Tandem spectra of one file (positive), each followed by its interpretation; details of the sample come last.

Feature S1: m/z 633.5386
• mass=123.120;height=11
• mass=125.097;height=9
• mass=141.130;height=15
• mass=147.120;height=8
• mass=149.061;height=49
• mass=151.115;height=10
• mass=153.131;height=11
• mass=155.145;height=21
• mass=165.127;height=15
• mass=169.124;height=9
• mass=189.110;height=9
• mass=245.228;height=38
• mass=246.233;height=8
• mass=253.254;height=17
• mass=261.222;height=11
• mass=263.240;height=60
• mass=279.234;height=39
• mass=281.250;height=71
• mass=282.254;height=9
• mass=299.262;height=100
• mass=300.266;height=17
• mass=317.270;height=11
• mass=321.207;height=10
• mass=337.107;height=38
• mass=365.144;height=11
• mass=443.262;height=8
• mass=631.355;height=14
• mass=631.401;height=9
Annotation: Peaks explained: 299.262 C18H35O3+, 281.250 C18H33O2+, 263.240 C18H31O+, 149.061 C9H9O2+. The ion is C36H73O8+. tR 373 s.

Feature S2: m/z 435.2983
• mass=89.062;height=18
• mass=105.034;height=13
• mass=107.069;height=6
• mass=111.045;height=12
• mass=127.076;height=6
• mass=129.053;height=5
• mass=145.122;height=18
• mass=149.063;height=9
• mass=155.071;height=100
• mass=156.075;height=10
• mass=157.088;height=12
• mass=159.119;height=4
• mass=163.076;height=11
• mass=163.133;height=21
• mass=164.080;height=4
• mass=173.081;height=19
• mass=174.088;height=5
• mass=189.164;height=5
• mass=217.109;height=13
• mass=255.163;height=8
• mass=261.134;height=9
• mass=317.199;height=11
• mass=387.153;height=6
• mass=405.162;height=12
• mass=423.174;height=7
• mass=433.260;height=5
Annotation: Tentative composition C22H43O8+. Another ion of the same compound would help confirm this. tR 399 s.

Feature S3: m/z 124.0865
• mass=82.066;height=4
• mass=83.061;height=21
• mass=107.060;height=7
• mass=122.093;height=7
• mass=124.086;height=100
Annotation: Fragment formulas: 107.060 C6H7N2+, 83.061 C4H7N2+, 82.066 C5H8N+. The ion is C6H10N3+. Class: Diazines. tR 730 s.

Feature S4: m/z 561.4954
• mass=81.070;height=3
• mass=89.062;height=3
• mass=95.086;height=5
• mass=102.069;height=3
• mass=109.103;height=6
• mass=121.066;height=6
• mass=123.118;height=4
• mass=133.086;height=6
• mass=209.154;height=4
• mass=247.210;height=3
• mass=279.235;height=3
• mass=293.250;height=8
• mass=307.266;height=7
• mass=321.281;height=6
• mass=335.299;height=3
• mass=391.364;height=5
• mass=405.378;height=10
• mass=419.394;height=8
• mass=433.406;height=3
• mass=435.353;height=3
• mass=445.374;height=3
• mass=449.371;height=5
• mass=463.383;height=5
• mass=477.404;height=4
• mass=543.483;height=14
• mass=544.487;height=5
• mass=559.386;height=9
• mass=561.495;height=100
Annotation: Assigned ions: 543.483 C36H63O3+, 419.394 C28H51O2+, 321.281 C21H37O2+, 307.266 C20H35O2+, 293.250 C19H33O2+, 109.103 C8H13+. The ion is C36H65O4+. tR 410 s.

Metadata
Source: Homo sapiens
MS platform: maXis
Preparation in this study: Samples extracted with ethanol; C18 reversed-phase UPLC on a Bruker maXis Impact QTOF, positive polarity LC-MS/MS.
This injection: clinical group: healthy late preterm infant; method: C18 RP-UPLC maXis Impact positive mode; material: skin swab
